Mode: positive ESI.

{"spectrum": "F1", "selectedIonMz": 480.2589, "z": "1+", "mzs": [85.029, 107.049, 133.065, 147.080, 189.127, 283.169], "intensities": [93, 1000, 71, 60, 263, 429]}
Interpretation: Level 2: 2-[1,7-bis(4-hydroxyphenyl)heptan-3-yloxy]-6-(hydroxymethyl)oxane-3,4,5-triol | C25H34O8 | [M+NH4]+ | C(CCc1ccc(O)cc1)CC(CCc1ccc(O)cc1)OC1OC(CO)C(O)C(O)C1O Isomers are not excluded. Compound class: Phenylpropanoids and polyketides > Diarylheptanoids. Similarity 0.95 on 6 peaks. Eluted at 3.9 min.
Peaks:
- 283.169 C19H23O2+
- 189.127 C13H17O+
- 147.080 C10H11O+
- 133.065 C9H9O+
- 107.049 C7H7O+
- 85.029 C4H5O2+

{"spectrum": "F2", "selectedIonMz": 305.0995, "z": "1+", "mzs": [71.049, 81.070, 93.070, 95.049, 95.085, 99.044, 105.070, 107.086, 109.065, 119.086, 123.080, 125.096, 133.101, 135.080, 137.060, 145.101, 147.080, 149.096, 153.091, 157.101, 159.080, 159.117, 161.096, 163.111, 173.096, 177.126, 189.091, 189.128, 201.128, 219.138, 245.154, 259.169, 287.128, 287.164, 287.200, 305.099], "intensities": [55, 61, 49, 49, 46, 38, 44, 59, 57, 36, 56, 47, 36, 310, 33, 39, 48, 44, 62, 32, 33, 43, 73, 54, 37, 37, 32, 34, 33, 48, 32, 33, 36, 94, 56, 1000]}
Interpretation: Composition C14H18NaO6+; not identified further. Another ion of the same compound would help confirm this. Eluted at 4.0 min.
Peaks:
- 305.099 C14H18NaO6+ (precursor)
- 189.091 C12H13O2+
- 177.126 C12H17O+
- 173.096 C12H13O+
- 163.111 C11H15O+
- 161.096 C11H13O+
- 159.117 C12H15+
- 159.080 C11H11O+
- 157.101 C12H13+
- 153.091 C9H13O2+
- 149.096 C10H13O+
- 147.080 C10H11O+
- 145.101 C11H13+
- 137.060 C8H9O2+
- 135.080 C9H11O+
- 133.101 C10H13+
- 125.096 C8H13O+
- 123.080 C8H11O+
- 119.086 C9H11+
- 109.065 C7H9O+
- 107.086 C8H11+
- 105.070 C8H9+
- 99.044 C5H7O2+
- 95.085 C7H11+
- 95.049 C6H7O+
- 93.070 C7H9+
- 81.070 C6H9+
- 71.049 C4H7O+

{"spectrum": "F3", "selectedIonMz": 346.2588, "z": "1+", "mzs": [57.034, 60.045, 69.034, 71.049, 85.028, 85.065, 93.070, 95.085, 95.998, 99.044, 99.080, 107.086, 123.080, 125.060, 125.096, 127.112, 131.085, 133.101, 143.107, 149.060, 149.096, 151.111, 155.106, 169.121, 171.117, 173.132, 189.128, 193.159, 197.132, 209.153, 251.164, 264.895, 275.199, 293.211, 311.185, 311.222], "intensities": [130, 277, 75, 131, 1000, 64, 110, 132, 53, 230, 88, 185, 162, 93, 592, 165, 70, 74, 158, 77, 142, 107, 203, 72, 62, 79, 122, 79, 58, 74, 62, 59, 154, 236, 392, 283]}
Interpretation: Composition C18H36NO5+; not identified further. Eluted at 4.0 min.
Peaks:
- 311.222 C18H31O4+ loss of H2O + NH3
- 293.211 C18H29O3+ loss of 2 H2O + NH3
- 275.199 C18H27O2+ loss of H9NO3
- 251.164 C15H23O3+ loss of C3H13NO2
- 189.128 C13H17O+
- 173.132 C13H17+
- 171.117 C13H15+
- 169.121 C10H17O2+
- 155.106 C9H15O2+
- 151.111 C10H15O+
- 149.096 C10H13O+
- 149.060 C9H9O2+
- 143.107 C8H15O2+
- 133.101 C10H13+
- 131.085 C10H11+
- 127.112 C8H15O+
- 125.096 C8H13O+
- 125.060 C7H9O2+
- 123.080 C8H11O+
- 107.086 C8H11+
- 99.080 C6H11O+
- 99.044 C5H7O2+
- 95.085 C7H11+
- 93.070 C7H9+
- 85.065 C5H9O+
- 85.028 C4H5O2+
- 71.049 C4H7O+
- 69.034 C4H5O+
- 57.034 C3H5O+

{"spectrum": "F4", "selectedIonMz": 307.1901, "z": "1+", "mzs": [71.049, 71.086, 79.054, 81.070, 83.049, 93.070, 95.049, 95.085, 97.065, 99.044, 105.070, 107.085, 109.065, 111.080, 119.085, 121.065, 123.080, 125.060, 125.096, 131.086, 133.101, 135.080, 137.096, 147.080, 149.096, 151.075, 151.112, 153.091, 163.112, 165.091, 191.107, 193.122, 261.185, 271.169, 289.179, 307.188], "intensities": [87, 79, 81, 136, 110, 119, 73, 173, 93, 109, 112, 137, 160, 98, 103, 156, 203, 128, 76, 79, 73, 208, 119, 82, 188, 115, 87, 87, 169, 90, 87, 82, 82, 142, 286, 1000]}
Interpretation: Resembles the [M+H-H2O]+ spectrum of FA 18:3;O2 (m/z 293.2111); the precursor differs by +O -H2. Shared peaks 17, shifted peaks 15. Ion formula C18H27O4+. The scaffold is a hypothesis. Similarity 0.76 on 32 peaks. Eluted at 4.1 min.
Peaks:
- 307.188 C18H27O4+ (precursor)
- 289.179 C18H25O3+ loss of H2O
- 191.107 C12H15O2+
- 165.091 C10H13O2+
- 163.112 C11H15O+
- 151.112 C10H15O+
- 151.075 C9H11O2+
- 149.096 C10H13O+
- 147.080 C10H11O+
- 137.096 C9H13O+
- 135.080 C9H11O+
- 133.101 C10H13+
- 131.086 C10H11+
- 125.096 C8H13O+
- 125.060 C7H9O2+
- 123.080 C8H11O+
- 121.065 C8H9O+
- 119.085 C9H11+
- 111.080 C7H11O+
- 109.065 C7H9O+
- 107.085 C8H11+
- 105.070 C8H9+
- 99.044 C5H7O2+
- 97.065 C6H9O+
- 95.085 C7H11+
- 95.049 C6H7O+
- 93.070 C7H9+
- 83.049 C5H7O+
- 81.070 C6H9+
- 79.054 C6H7+
- 71.049 C4H7O+

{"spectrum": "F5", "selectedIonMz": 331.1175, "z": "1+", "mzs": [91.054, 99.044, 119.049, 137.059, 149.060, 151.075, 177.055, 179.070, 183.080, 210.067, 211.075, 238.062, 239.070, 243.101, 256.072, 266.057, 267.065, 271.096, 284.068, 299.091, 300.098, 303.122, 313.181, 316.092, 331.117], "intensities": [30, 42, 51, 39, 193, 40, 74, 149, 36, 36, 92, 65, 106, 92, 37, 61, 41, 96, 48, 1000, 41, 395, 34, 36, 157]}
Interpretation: Ion C18H19O6+, likely [M+H]+ of C18H18O6; structure open. Eluted at 4.1 min.
Peaks:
- 331.117 C18H19O6+ (precursor)
- 303.122 C17H19O5+ loss of CO
- 299.091 C17H15O5+ loss of CH4O
- 271.096 C16H15O4+ loss of C2H4O2
- 267.065 C16H11O4+ loss of C2H8O2
- 243.101 C15H15O3+ loss of C3H4O3
- 239.070 C15H11O3+ loss of C3H8O3
- 211.075 C14H11O2+
- 179.070 C10H11O3+
- 177.055 C10H9O3+
- 149.060 C9H9O2+
- 119.049 C8H7O+
- 99.044 C5H7O2+

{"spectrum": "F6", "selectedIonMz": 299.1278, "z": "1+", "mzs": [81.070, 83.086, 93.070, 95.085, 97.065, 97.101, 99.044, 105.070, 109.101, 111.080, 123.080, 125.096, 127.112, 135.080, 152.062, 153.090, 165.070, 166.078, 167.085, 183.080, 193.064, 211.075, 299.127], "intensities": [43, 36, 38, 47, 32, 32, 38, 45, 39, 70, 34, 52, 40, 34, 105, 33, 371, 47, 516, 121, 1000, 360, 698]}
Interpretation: Composition C18H19O4+; not identified further. Eluted at 4.1 min.
Peaks:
- 299.127 C18H19O4+ (precursor)
- 211.075 C14H11O2+ loss of C4H8O2
- 193.064 C14H9O+
- 183.080 C13H11O+
- 167.085 C13H11+
- 165.070 C13H9+
- 152.062 C12H8+•
- 125.096 C8H13O+
- 111.080 C7H11O+
- 105.070 C8H9+
- 95.085 C7H11+
- 81.070 C6H9+

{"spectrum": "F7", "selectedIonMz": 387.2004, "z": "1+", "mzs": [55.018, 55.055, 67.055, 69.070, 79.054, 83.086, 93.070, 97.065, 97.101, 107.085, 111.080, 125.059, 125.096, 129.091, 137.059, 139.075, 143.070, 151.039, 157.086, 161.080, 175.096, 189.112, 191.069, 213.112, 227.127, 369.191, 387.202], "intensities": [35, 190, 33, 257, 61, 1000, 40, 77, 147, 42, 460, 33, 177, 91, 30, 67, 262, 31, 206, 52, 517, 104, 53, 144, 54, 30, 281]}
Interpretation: Best ion formula, uncertain: C19H31O8+. Eluted at 4.1 min.
Peaks:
- 387.202 C19H31O8+ (precursor)
- 227.127 C12H19O4+
- 213.112 C11H17O4+
- 191.069 C11H11O3+
- 189.112 C9H17O4+
- 175.096 C8H15O4+
- 161.080 C7H13O4+
- 157.086 C8H13O3+
- 143.070 C7H11O3+
- 139.075 C8H11O2+
- 129.091 C7H13O2+
- 125.096 C8H13O+
- 111.080 C7H11O+
- 107.085 C8H11+
- 97.101 C7H13+
- 97.065 C6H9O+
- 83.086 C6H11+
- 79.054 C6H7+
- 69.070 C5H9+
- 55.055 C4H7+

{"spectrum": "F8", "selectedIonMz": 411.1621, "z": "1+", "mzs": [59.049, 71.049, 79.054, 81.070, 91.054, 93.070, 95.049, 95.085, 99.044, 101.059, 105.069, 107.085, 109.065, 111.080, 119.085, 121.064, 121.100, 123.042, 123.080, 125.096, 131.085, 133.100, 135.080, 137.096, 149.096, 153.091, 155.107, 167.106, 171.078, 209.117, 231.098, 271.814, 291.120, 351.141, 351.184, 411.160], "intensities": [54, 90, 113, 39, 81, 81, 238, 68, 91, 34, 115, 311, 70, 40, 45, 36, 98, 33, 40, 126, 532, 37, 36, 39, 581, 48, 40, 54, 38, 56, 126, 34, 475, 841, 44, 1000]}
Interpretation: Ion C18H28NaO9+, likely [M+Na]+ of C18H28O9; structure open. Eluted at 4.1 min.
Peaks:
- 411.160 C18H28NaO9+ (precursor)
- 351.141 C16H24NaO7+ loss of C2H4O2
- 291.120 C14H20NaO5+
- 231.098 C12H16NaO3+
- 209.117 C12H17O3+
- 171.078 C10H12NaO+
- 167.106 C10H15O2+
- 155.107 C9H15O2+
- 153.091 C9H13O2+
- 149.096 C10H13O+
- 137.096 C9H13O+
- 135.080 C9H11O+
- 133.100 C10H13+
- 131.085 C10H11+
- 125.096 C8H13O+
- 123.080 C8H11O+
- 121.100 C9H13+
- 121.064 C8H9O+
- 119.085 C9H11+
- 111.080 C7H11O+
- 109.065 C7H9O+
- 107.085 C8H11+
- 105.069 C8H9+
- 101.059 C5H9O2+
- 99.044 C5H7O2+
- 95.085 C7H11+
- 95.049 C6H7O+
- 93.070 C7H9+
- 91.054 C7H7+
- 81.070 C6H9+
- 79.054 C6H7+
- 71.049 C4H7O+
- 59.049 C3H7O+

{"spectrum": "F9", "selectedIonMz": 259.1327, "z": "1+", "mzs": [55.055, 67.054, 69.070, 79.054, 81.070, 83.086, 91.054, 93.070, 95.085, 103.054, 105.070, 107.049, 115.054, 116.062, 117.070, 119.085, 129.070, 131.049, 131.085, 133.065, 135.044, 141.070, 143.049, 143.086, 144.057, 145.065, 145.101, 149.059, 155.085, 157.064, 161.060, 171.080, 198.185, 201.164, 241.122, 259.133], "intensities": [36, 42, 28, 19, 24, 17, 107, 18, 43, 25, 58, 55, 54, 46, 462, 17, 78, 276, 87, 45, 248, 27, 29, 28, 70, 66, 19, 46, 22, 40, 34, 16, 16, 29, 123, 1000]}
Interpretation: Composition C16H19O3+; not identified further. Eluted at 4.1 min.
Peaks:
- 259.133 C16H19O3+ (precursor)
- 241.122 C16H17O2+ loss of H2O
- 161.060 C10H9O2+ loss of C6H10O
- 157.064 C11H9O+
- 155.085 C12H11+
- 149.059 C9H9O2+
- 145.101 C11H13+
- 145.065 C10H9O+
- 144.057 C10H8O+•
- 143.086 C11H11+
- 143.049 C10H7O+
- 141.070 C11H9+
- 135.044 C8H7O2+
- 133.065 C9H9O+
- 131.085 C10H11+
- 131.049 C9H7O+
- 129.070 C10H9+
- 117.070 C9H9+
- 115.054 C9H7+
- 107.049 C7H7O+
- 105.070 C8H9+
- 103.054 C8H7+
- 95.085 C7H11+
- 91.054 C7H7+
- 81.070 C6H9+
- 79.054 C6H7+
- 69.070 C5H9+
- 67.054 C5H7+
- 55.055 C4H7+

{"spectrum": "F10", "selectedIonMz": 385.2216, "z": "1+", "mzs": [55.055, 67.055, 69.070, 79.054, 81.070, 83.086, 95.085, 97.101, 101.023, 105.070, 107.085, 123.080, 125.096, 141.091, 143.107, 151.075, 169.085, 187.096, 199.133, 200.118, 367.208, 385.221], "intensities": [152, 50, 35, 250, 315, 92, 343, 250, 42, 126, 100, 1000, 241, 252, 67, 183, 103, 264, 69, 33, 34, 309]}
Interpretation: Best ion formula, uncertain: C20H33O7+. Another ion of the same compound would help confirm this. Eluted at 4.2 min.
Peaks:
- 385.221 C20H33O7+ (precursor)
- 199.133 C11H19O3+
- 187.096 C9H15O4+
- 169.085 C9H13O3+
- 151.075 C9H11O2+
- 143.107 C8H15O2+
- 141.091 C8H13O2+
- 125.096 C8H13O+
- 123.080 C8H11O+
- 107.085 C8H11+
- 105.070 C8H9+
- 101.023 C4H5O3+
- 97.101 C7H13+
- 95.085 C7H11+
- 83.086 C6H11+
- 81.070 C6H9+
- 79.054 C6H7+
- 67.055 C5H7+
- 55.055 C4H7+

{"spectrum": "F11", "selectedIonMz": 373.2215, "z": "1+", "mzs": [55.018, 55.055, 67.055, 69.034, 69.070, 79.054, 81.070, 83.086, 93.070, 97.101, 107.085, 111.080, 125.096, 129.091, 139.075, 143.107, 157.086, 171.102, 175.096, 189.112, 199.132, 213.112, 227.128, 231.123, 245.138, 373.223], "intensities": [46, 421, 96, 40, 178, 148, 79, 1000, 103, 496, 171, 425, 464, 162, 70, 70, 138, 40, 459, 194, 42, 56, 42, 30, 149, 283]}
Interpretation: Best ion formula, uncertain: C19H33O7+. Eluted at 4.2 min.
Peaks:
- 373.223 C19H33O7+ (precursor)
- 245.138 C12H21O5+
- 227.128 C12H19O4+
- 213.112 C11H17O4+
- 199.132 C11H19O3+
- 189.112 C9H17O4+
- 175.096 C8H15O4+
- 171.102 C9H15O3+
- 157.086 C8H13O3+
- 143.107 C8H15O2+
- 139.075 C8H11O2+
- 129.091 C7H13O2+
- 125.096 C8H13O+
- 111.080 C7H11O+
- 107.085 C8H11+
- 97.101 C7H13+
- 93.070 C7H9+
- 83.086 C6H11+
- 81.070 C6H9+
- 79.054 C6H7+
- 69.070 C5H9+
- 67.055 C5H7+
- 55.055 C4H7+
- 55.018 C3H3O+

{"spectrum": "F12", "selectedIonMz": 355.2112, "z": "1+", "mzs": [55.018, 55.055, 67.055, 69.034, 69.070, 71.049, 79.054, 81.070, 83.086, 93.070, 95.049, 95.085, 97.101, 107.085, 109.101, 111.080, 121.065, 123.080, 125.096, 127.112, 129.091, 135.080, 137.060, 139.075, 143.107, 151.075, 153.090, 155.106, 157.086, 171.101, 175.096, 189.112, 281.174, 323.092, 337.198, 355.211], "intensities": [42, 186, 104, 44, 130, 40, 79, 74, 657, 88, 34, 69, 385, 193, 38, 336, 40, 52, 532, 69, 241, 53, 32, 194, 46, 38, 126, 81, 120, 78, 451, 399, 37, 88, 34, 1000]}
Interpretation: Best ion formula, uncertain: C19H31O6+. Eluted at 4.2 min.
Peaks:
- 355.211 C19H31O6+ (precursor)
- 281.174 C16H25O4+ loss of C3H6O2
- 189.112 C9H17O4+
- 175.096 C8H15O4+
- 171.101 C9H15O3+
- 157.086 C8H13O3+
- 155.106 C9H15O2+
- 153.090 C9H13O2+
- 151.075 C9H11O2+
- 143.107 C8H15O2+
- 139.075 C8H11O2+
- 137.060 C8H9O2+
- 135.080 C9H11O+
- 129.091 C7H13O2+
- 127.112 C8H15O+
- 125.096 C8H13O+
- 123.080 C8H11O+
- 121.065 C8H9O+
- 111.080 C7H11O+
- 109.101 C8H13+
- 107.085 C8H11+
- 97.101 C7H13+
- 95.085 C7H11+
- 95.049 C6H7O+
- 93.070 C7H9+
- 83.086 C6H11+
- 81.070 C6H9+
- 79.054 C6H7+
- 71.049 C4H7O+
- 69.070 C5H9+
- 69.034 C4H5O+
- 67.055 C5H7+
- 55.055 C4H7+
- 55.018 C3H3O+

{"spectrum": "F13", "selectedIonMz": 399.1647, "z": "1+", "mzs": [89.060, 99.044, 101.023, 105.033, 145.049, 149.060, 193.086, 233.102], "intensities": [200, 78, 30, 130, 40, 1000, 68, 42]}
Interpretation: Ion C19H27O9+, likely [M+H]+ of C19H26O9; structure open. Class: Benzene and substituted derivatives. Eluted at 4.2 min.
Peaks:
- 233.102 C10H17O6+
- 193.086 C11H13O3+
- 149.060 C9H9O2+
- 145.049 C6H9O4+
- 105.033 C7H5O+
- 99.044 C5H7O2+
- 89.060 C4H9O2+
Possible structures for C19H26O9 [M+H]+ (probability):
- O=C(O)CCC(=O)OCCOCCOCCOCCOC(=O)c1ccccc1 (in silico): 20%
- none of these: 80%

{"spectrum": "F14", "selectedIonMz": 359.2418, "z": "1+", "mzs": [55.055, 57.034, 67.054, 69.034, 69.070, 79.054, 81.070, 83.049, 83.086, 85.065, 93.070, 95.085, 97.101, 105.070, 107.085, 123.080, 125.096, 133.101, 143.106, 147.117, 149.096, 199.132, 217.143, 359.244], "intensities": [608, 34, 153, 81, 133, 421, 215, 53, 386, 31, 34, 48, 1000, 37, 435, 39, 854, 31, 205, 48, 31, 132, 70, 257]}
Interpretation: Composition C19H35O6+; not identified further. Another ion of the same compound would help confirm this. Eluted at 4.2 min.
Peaks:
- 359.244 C19H35O6+ (precursor)
- 217.143 C11H21O4+
- 199.132 C11H19O3+
- 147.117 C11H15+
- 143.106 C8H15O2+
- 125.096 C8H13O+
- 107.085 C8H11+
- 97.101 C7H13+
- 95.085 C7H11+
- 83.086 C6H11+
- 83.049 C5H7O+
- 81.070 C6H9+
- 79.054 C6H7+
- 69.070 C5H9+
- 69.034 C4H5O+
- 67.054 C5H7+
- 55.055 C4H7+

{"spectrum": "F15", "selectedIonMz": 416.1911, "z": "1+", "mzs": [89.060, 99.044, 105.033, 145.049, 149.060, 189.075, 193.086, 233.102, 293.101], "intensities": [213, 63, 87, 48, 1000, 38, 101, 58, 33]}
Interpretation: Ion C19H30NO9+, likely [M+NH4]+ of C19H26O9; structure open. Eluted at 4.2 min.
Peaks:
- 233.102 C10H17O6+
- 193.086 C11H13O3+
- 149.060 C9H9O2+
- 145.049 C6H9O4+
- 105.033 C7H5O+
- 99.044 C5H7O2+
- 89.060 C4H9O2+
Possible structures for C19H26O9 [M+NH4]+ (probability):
- O=C(CCC(=O)OCCOCCOC(=O)c1ccccc1)OCCOCCO (in silico): 21%
- none of these: 79%

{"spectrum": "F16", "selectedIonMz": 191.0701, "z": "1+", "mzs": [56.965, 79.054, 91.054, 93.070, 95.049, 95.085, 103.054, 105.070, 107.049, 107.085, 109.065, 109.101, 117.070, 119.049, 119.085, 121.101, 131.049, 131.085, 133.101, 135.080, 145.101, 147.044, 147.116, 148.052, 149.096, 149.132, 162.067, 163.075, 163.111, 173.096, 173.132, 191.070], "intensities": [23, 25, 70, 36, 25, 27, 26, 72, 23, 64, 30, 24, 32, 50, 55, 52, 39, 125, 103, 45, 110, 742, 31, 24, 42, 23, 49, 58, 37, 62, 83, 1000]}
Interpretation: Composition C11H11O3+; not identified further. Eluted at 4.3 min.
Peaks:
- 191.070 C11H11O3+ (precursor)
- 163.075 C10H11O2+ loss of CO
- 147.044 C9H7O2+ loss of C2H4O
- 135.080 C9H11O+ loss of C2O2
- 131.049 C9H7O+ loss of C2H4O2
- 119.085 C9H11+ loss of C2O3
- 119.049 C8H7O+ loss of C3H4O2
- 117.070 C9H9+ loss of C2H2O3
- 109.065 C7H9O+ loss of C4H2O2
- 107.085 C8H11+ loss of C3O3
- 105.070 C8H9+ loss of C3H2O3
- 93.070 C7H9+ loss of C4H2O3
- 91.054 C7H7+

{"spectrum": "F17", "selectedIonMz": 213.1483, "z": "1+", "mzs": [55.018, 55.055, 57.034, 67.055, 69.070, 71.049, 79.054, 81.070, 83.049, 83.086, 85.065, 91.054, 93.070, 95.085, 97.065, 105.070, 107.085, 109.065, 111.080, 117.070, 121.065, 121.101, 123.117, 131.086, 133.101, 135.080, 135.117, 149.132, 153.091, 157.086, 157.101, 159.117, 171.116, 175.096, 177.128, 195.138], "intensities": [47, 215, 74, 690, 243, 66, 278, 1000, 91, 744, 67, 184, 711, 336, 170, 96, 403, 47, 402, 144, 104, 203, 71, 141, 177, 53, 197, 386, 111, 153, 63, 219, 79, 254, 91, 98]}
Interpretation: Composition C12H21O3+; not identified further. Eluted at 4.4 min.
Peaks:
- 195.138 C12H19O2+ loss of H2O
- 177.128 C12H17O+ loss of 2 H2O
- 159.117 C12H15+ loss of 3 H2O
- 157.086 C8H13O3+ loss of C4H8
- 153.091 C9H13O2+ loss of C3H8O
- 149.132 C11H17+ loss of CH2O2 + H2O
- 135.117 C10H15+ loss of C2H6O3
- 135.080 C9H11O+ loss of C3H10O2
- 133.101 C10H13+ loss of C2H8O3
- 131.086 C10H11+ loss of C2H10O3
- 123.117 C9H15+ loss of C3H6O3
- 121.101 C9H13+ loss of C3H8O3
- 117.070 C9H9+ loss of C3H12O3
- 111.080 C7H11O+
- 109.065 C7H9O+
- 107.085 C8H11+
- 105.070 C8H9+
- 97.065 C6H9O+
- 95.085 C7H11+
- 93.070 C7H9+
- 91.054 C7H7+
- 85.065 C5H9O+
- 83.086 C6H11+
- 83.049 C5H7O+
- 81.070 C6H9+
- 79.054 C6H7+
- 71.049 C4H7O+
- 69.070 C5H9+
- 67.055 C5H7+
- 57.034 C3H5O+
- 55.055 C4H7+
- 55.018 C3H3O+

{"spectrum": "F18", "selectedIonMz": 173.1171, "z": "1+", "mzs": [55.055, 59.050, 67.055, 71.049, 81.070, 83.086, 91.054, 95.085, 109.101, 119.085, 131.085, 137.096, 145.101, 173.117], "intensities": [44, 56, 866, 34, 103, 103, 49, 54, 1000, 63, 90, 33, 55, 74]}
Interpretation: Composition C9H17O3+; not identified further. Eluted at 4.4 min.
Peaks:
- 173.117 C9H17O3+ (precursor)
- 119.085 C9H11+ loss of 3 H2O
- 109.101 C8H13+ loss of CH2O2 + H2O
- 95.085 C7H11+ loss of C2H6O3
- 91.054 C7H7+ loss of C2H10O3
- 83.086 C6H11+ loss of C3H6O3
- 81.070 C6H9+ loss of C3H8O3
- 67.055 C5H7+
- 59.050 C3H7O+
- 55.055 C4H7+

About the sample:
Acquired on: Q Exactive
This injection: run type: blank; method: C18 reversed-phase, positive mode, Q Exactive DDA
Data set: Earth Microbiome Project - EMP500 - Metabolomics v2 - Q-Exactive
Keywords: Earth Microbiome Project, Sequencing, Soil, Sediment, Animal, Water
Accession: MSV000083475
